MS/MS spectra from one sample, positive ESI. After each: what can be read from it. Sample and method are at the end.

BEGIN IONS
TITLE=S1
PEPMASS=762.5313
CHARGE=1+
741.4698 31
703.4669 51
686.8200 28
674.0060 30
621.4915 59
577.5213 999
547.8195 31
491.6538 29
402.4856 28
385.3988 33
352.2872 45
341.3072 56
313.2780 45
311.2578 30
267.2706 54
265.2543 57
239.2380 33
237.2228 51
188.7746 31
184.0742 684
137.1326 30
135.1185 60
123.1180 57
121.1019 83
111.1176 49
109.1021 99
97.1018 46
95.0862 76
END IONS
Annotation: Level 3: PS 34:1 | C40H76NO10P | [M+H]+. It comes off at 17.7 min.
Peaks:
577.5213 C37H69O4+
352.2872 C21H38NO3+
341.3072 C21H41O3+
265.2543 C18H33O+
237.2228 C16H29O+
123.1180 C9H15+
121.1019 C9H13+
111.1176 C8H15+
109.1021 C8H13+
97.1018 C7H13+
95.0862 C7H11+

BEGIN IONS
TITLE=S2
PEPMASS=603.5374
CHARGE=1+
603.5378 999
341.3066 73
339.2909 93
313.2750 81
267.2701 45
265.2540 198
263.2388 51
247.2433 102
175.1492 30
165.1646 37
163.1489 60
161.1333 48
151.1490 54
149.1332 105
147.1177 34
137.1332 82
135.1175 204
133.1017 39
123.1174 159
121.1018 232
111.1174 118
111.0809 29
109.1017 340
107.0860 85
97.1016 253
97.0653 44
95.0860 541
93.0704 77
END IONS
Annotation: Ion formula C39H71O4+; adduct and structure open. Likely class: Glycerolipids. It comes off at 17.7 min.
Peaks:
603.5378 C39H71O4+ precursor
341.3066 C21H41O3+
339.2909 C21H39O3+
313.2750 C19H37O3+
267.2701 C18H35O+
265.2540 C18H33O+
263.2388 C18H31O+
247.2433 C18H31+
175.1492 C13H19+
165.1646 C12H21+
163.1489 C12H19+
161.1333 C12H17+
151.1490 C11H19+
149.1332 C11H17+
147.1177 C11H15+
137.1332 C10H17+
135.1175 C10H15+
133.1017 C10H13+
123.1174 C9H15+
121.1018 C9H13+
111.1174 C8H15+
111.0809 C7H11O+
109.1017 C8H13+
107.0860 C8H11+
97.1016 C7H13+
97.0653 C6H9O+
95.0860 C7H11+
93.0704 C7H9+

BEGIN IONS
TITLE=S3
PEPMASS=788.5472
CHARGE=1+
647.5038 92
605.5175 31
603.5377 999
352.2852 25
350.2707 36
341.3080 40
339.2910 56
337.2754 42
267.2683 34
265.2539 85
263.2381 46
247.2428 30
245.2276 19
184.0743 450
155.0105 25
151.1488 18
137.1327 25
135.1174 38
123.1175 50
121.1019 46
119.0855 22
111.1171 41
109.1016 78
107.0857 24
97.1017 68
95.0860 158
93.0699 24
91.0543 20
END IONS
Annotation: Lipid: PS 36:2 (C42H78NO10P, [M+H]+). It comes off at 17.7 min.
Peaks:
647.5038 C36H72O7P+
603.5377 C39H71O4+
339.2910 C21H39O3+
337.2754 C21H37O3+
265.2539 C18H33O+
263.2381 C18H31O+
123.1175 C9H15+
121.1019 C9H13+
111.1171 C8H15+
109.1016 C8H13+
97.1017 C7H13+
95.0860 C7H11+

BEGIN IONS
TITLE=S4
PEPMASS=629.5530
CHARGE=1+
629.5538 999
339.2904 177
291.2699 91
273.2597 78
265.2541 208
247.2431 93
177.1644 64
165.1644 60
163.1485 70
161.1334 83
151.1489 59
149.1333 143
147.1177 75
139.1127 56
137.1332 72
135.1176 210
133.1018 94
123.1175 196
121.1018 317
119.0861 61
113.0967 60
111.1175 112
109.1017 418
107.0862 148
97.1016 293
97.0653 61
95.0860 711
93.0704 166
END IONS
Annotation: Ion formula probably C41H73O4+. It comes off at 17.8 min.
Peaks:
629.5538 C41H73O4+ precursor
339.2904 C21H39O3+
291.2699 C20H35O+
273.2597 C20H33+
265.2541 C18H33O+
247.2431 C18H31+
177.1644 C13H21+
165.1644 C12H21+
163.1485 C12H19+
161.1334 C12H17+
151.1489 C11H19+
149.1333 C11H17+
147.1177 C11H15+
139.1127 C9H15O+
137.1332 C10H17+
135.1176 C10H15+
133.1018 C10H13+
123.1175 C9H15+
121.1018 C9H13+
119.0861 C9H11+
113.0967 C7H13O+
111.1175 C8H15+
109.1017 C8H13+
107.0862 C8H11+
97.1016 C7H13+
97.0653 C6H9O+
95.0860 C7H11+
93.0704 C7H9+

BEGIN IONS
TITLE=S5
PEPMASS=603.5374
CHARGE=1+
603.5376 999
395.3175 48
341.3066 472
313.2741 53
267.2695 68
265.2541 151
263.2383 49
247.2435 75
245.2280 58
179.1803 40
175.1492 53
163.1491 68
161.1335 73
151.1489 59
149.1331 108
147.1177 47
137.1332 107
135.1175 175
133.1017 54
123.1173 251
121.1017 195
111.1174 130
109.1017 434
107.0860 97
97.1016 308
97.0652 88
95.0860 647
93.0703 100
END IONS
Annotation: Ion formula C39H71O4+; adduct and structure open. It comes off at 17.9 min.
Peaks:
603.5376 C39H71O4+ precursor
395.3175 C24H43O4+
341.3066 C21H41O3+
313.2741 C19H37O3+
267.2695 C18H35O+
265.2541 C18H33O+
263.2383 C18H31O+
247.2435 C18H31+
245.2280 C18H29+
179.1803 C13H23+
175.1492 C13H19+
163.1491 C12H19+
161.1335 C12H17+
151.1489 C11H19+
149.1331 C11H17+
147.1177 C11H15+
137.1332 C10H17+
135.1175 C10H15+
133.1017 C10H13+
123.1173 C9H15+
121.1017 C9H13+
111.1174 C8H15+
109.1017 C8H13+
107.0860 C8H11+
97.1016 C7H13+
97.0652 C6H9O+
95.0860 C7H11+
93.0703 C7H9+

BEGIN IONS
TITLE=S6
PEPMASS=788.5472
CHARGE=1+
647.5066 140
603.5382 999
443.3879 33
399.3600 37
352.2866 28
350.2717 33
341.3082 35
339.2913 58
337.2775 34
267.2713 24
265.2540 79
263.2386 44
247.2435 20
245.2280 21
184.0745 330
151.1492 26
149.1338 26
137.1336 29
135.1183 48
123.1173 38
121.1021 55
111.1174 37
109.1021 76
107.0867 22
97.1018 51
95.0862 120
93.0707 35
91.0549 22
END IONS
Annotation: Level 3: PS 36:2 | C42H78NO10P | [M+H]+. It comes off at 17.9 min.
Peaks:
647.5066 C39H70NO4P+•
603.5382 C39H71O4+
339.2913 C21H39O3+
265.2540 C18H33O+
263.2386 C18H31O+
135.1183 C10H15+
121.1021 C9H13+
109.1021 C8H13+
97.1018 C7H13+
95.0862 C7H11+

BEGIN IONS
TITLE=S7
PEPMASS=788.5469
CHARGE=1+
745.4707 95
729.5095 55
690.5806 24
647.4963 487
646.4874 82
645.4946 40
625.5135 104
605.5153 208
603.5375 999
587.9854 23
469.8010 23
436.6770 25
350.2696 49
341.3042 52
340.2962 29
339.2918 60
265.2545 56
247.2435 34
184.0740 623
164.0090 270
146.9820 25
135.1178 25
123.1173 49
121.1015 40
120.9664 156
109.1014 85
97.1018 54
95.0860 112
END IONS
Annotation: Likely formula C42H78NO10P ([M+H]+, ion C42H79NO10P+). Likely class: Glycerophospholipids. It comes off at 18.1 min.
Peaks:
729.5095 C40H74O9P+ loss of C2H5NO
605.5153 C38H69O5+
603.5375 C39H71O4+
350.2696 C21H36NO3+
339.2918 C21H39O3+
265.2545 C18H33O+
184.0740 C5H15NO4P+
123.1173 C9H15+
109.1014 C8H13+
97.1018 C7H13+
95.0860 C7H11+

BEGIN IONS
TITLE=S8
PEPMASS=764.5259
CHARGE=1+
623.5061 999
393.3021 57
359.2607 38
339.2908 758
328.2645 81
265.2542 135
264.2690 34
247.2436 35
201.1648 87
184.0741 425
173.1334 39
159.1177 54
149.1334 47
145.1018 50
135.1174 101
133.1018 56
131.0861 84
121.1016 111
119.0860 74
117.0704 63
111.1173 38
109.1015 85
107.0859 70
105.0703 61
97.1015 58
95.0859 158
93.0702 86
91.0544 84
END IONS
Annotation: Ion formula C43H75NO8P+; adduct and structure open. Likely class: Glycerophospholipids. It comes off at 18.3 min.
Peaks:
623.5061 C41H67O4+
393.3021 C24H41O4+
339.2908 C21H39O3+
328.2645 C22H34NO+
265.2542 C18H33O+
201.1648 C15H21+
184.0741 C5H15NO4P+
159.1177 C12H15+
149.1334 C11H17+
145.1018 C11H13+
135.1174 C10H15+
133.1018 C10H13+
131.0861 C10H11+
121.1016 C9H13+
119.0860 C9H11+
117.0704 C9H9+
109.1015 C8H13+
107.0859 C8H11+
105.0703 C8H9+
97.1015 C7H13+
95.0859 C7H11+
93.0702 C7H9+
91.0544 C7H7+

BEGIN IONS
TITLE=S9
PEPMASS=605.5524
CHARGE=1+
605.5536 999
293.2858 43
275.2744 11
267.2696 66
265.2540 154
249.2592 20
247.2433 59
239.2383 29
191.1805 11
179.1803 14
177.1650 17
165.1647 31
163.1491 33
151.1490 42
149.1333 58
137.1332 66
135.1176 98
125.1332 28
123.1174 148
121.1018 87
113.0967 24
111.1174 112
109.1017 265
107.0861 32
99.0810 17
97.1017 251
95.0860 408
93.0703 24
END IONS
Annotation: Likely formula C39H74O5 ([M+H-H2O]+, ion C39H73O4+). Likely class: Glycerolipids. It comes off at 18.7 min.
Peaks:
605.5536 C39H73O4+ precursor
293.2858 C20H37O+
267.2696 C18H35O+
265.2540 C18H33O+
249.2592 C18H33+
247.2433 C18H31+
239.2383 C16H31O+
177.1650 C13H21+
165.1647 C12H21+
163.1491 C12H19+
151.1490 C11H19+
149.1333 C11H17+
137.1332 C10H17+
135.1176 C10H15+
125.1332 C9H17+
123.1174 C9H15+
121.1018 C9H13+
113.0967 C7H13O+
111.1174 C8H15+
109.1017 C8H13+
107.0861 C8H11+
99.0810 C6H11O+
97.1017 C7H13+
95.0860 C7H11+
93.0703 C7H9+

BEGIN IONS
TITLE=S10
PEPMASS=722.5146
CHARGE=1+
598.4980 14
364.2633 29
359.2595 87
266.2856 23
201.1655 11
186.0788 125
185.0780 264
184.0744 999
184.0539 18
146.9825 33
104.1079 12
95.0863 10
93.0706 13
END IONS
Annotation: Ion formula C41H73NO7P+; adduct and structure open. Likely class: Glycerophospholipids. It comes off at 19.0 min.
Peaks:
359.2595 C23H35O3+
184.0744 C5H15NO4P+

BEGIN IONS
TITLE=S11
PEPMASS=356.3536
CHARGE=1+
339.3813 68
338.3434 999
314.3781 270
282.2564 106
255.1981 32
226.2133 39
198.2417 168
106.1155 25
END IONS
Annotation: Ion formula C22H46NO2+; adduct and structure open. It comes off at 19.1 min.
Peaks:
338.3434 C22H44NO+ loss of H2O

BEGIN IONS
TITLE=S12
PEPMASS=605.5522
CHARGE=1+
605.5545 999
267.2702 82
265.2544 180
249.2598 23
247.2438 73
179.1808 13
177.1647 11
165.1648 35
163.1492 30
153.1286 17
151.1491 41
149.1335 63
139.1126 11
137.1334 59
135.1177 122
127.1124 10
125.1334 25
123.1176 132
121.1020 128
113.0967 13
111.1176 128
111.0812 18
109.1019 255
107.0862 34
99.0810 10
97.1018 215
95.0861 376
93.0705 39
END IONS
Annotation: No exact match. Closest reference: DG 34:1 ([M+H-H2O]+ 577.5190), shifted by +28.0313 (+C2H4). Ion formula C39H73O4+. The link is tentative. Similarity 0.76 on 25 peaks. It comes off at 19.2 min.
Peaks:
605.5545 C39H73O4+ precursor
267.2702 C18H35O+
265.2544 C18H33O+
247.2438 C18H31+
179.1808 C13H23+
177.1647 C13H21+
165.1648 C12H21+
163.1492 C12H19+
151.1491 C11H19+
149.1335 C11H17+
139.1126 C9H15O+
137.1334 C10H17+
135.1177 C10H15+
127.1124 C8H15O+
125.1334 C9H17+
123.1176 C9H15+
121.1020 C9H13+
113.0967 C7H13O+
111.1176 C8H15+
111.0812 C7H11O+
109.1019 C8H13+
107.0862 C8H11+
99.0810 C6H11O+
97.1018 C7H13+
95.0861 C7H11+
93.0705 C7H9+

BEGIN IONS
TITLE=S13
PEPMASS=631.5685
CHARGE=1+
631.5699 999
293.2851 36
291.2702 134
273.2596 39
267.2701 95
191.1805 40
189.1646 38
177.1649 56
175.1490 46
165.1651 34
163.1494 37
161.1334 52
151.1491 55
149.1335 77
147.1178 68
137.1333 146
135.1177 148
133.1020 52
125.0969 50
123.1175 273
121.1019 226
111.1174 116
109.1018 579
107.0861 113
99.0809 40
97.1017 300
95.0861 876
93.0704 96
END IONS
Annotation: Ion formula probably C41H75O4+. It comes off at 19.3 min.
Peaks:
631.5699 C41H75O4+ precursor
293.2851 C20H37O+
291.2702 C20H35O+
273.2596 C20H33+
267.2701 C18H35O+
191.1805 C14H23+
189.1646 C14H21+
177.1649 C13H21+
175.1490 C13H19+
163.1494 C12H19+
161.1334 C12H17+
151.1491 C11H19+
149.1335 C11H17+
147.1178 C11H15+
137.1333 C10H17+
135.1177 C10H15+
133.1020 C10H13+
125.0969 C8H13O+
123.1175 C9H15+
121.1019 C9H13+
111.1174 C8H15+
109.1018 C8H13+
107.0861 C8H11+
99.0809 C6H11O+
97.1017 C7H13+
95.0861 C7H11+
93.0704 C7H9+

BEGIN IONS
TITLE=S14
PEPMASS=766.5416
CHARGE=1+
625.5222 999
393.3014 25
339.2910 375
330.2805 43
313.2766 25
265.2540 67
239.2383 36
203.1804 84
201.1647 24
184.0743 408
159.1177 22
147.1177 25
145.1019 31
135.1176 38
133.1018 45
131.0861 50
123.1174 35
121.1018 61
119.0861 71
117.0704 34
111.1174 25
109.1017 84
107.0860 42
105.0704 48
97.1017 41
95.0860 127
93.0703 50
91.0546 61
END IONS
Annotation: Ion formula C43H77NO8P+; adduct and structure open. Likely class: Glycerophospholipids. It comes off at 19.4 min.
Peaks:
625.5222 C41H69O4+
339.2910 C21H39O3+
330.2805 C22H36NO+
265.2540 C18H33O+
203.1804 C15H23+
184.0743 C5H15NO4P+
133.1018 C10H13+
131.0861 C10H11+
121.1018 C9H13+
119.0861 C9H11+
109.1017 C8H13+
107.0860 C8H11+
105.0704 C8H9+
97.1017 C7H13+
95.0860 C7H11+
93.0703 C7H9+
91.0546 C7H7+

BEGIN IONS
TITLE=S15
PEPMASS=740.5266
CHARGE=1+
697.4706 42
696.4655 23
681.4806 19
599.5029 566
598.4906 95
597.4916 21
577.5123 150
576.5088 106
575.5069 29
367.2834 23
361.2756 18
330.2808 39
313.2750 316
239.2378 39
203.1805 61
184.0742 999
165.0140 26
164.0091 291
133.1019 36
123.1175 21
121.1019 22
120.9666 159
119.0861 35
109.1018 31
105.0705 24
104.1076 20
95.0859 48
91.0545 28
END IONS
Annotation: Ion formula C41H75NO8P+; adduct and structure open. Likely class: Glycerophospholipids. It comes off at 19.4 min.
Peaks:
313.2750 C19H37O3+
203.1805 C15H23+
184.0742 C5H15NO4P+
95.0859 C7H11+

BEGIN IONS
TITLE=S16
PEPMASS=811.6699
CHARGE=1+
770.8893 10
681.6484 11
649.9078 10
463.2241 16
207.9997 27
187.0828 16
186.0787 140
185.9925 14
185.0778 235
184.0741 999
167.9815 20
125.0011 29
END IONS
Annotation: SM 42:3;O2, C47H91N2O6P, [M+H]+; sphingomyelin by its class-specific fragments. It comes off at 19.6 min.
Peaks:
184.0741 C5H15NO4P+

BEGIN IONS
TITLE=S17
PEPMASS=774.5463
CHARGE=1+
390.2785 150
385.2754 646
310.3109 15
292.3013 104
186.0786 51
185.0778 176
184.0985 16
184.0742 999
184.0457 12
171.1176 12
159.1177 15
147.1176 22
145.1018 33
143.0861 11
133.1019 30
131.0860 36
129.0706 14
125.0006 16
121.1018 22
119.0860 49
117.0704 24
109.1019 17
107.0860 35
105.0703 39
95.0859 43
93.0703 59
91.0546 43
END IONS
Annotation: Ion formula C45H77NO7P+; adduct and structure open. It comes off at 20.0 min.
Peaks:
390.2785 C20H41NO4P+
385.2754 C25H37O3+
292.3013 C20H38N+
184.0742 C5H15NO4P+
119.0860 C9H11+
95.0859 C7H11+
93.0703 C7H9+
91.0546 C7H7+

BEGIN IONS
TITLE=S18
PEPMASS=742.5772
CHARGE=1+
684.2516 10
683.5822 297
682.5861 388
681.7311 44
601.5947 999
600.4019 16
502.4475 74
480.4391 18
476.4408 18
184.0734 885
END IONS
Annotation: Level 3: PC O-34:3 | C42H80NO7P | [M+H]+. It comes off at 20.3 min.
Peaks:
601.5947 C41H77O2+
184.0734 C5H15NO4P+

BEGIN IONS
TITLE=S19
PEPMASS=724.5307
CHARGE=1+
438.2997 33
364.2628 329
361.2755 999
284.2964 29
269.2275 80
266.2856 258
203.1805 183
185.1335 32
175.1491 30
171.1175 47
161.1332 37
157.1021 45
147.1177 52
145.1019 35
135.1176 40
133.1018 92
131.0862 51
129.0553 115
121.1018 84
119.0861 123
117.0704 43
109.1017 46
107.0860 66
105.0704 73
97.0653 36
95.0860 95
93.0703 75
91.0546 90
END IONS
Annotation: Ion formula C41H75NO7P+; adduct and structure open. Likely class: Glycerophospholipids. It comes off at 20.3 min.
Peaks:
364.2628 C18H39NO4P+
361.2755 C23H37O3+
269.2275 C20H29+
266.2856 C18H36N+
203.1805 C15H23+
171.1175 C13H15+
157.1021 C12H13+
147.1177 C11H15+
133.1018 C10H13+
131.0862 C10H11+
129.0553 C6H9O3+
121.1018 C9H13+
119.0861 C9H11+
117.0704 C9H9+
109.1017 C8H13+
107.0860 C8H11+
105.0704 C8H9+
95.0860 C7H11+
93.0703 C7H9+
91.0546 C7H7+

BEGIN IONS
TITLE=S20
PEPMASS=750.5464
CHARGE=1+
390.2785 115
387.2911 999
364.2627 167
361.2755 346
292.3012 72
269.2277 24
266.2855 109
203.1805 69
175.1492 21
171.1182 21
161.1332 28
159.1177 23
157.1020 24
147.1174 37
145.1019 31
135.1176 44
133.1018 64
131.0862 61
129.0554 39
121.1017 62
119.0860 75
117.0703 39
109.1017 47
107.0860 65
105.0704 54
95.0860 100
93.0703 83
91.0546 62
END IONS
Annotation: Ion formula C43H77NO7P+; adduct and structure open. Likely class: Glycerophospholipids. It comes off at 20.4 min.
Peaks:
390.2785 C20H41NO4P+
387.2911 C25H39O3+
364.2627 C18H39NO4P+
361.2755 C23H37O3+
292.3012 C20H38N+
266.2855 C18H36N+
203.1805 C15H23+
135.1176 C10H15+
133.1018 C10H13+
131.0862 C10H11+
121.1017 C9H13+
119.0860 C9H11+
109.1017 C8H13+
107.0860 C8H11+
105.0704 C8H9+
95.0860 C7H11+
93.0703 C7H9+
91.0546 C7H7+

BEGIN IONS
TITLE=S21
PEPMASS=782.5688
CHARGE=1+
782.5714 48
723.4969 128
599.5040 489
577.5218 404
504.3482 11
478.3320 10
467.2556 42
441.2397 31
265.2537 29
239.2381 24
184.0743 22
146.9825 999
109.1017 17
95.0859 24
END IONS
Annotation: [M+Na]+ of PC 34:1, C42H82NO8P. It comes off at 20.6 min.
Peaks:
782.5714 C42H82NNaO8P+ precursor
723.4969 C39H73NaO8P+ loss of C3H9N
599.5040 C37H68NaO4+
577.5218 C37H69O4+
467.2556 C23H41NaO6P+
146.9825 C2H5NaO4P+

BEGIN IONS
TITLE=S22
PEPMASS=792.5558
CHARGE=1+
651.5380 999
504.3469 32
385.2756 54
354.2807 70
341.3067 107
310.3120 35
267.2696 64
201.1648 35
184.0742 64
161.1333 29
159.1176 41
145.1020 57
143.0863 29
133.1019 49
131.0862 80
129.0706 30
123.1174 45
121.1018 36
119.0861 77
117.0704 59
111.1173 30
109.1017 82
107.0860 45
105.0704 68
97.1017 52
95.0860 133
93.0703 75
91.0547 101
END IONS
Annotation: Ion formula C45H79NO8P+; adduct and structure open. It comes off at 20.7 min.
Peaks:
651.5380 C43H71O4+
385.2756 C25H37O3+
354.2807 C24H36NO+
341.3067 C21H41O3+
267.2696 C18H35O+
184.0742 C5H15NO4P+
159.1176 C12H15+
145.1020 C11H13+
133.1019 C10H13+
131.0862 C10H11+
123.1174 C9H15+
119.0861 C9H11+
117.0704 C9H9+
109.1017 C8H13+
107.0860 C8H11+
105.0704 C8H9+
97.1017 C7H13+
95.0860 C7H11+
93.0703 C7H9+
91.0547 C7H7+

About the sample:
Organism or sample type: Homo sapiens
Instrument: LTQ Orbitrap Velos
Preparation in this study: Bligh-Dyer chloroform/methanol/water extraction with internal standards; reverse-phase CSH C18 LC-MS/MS on Velos Orbitrap, positive mode, 34 min gradient.
Time: 48 h
Strain: HEK293T
Treatment: viral protein orf7b plasmid
Material: cells
Study: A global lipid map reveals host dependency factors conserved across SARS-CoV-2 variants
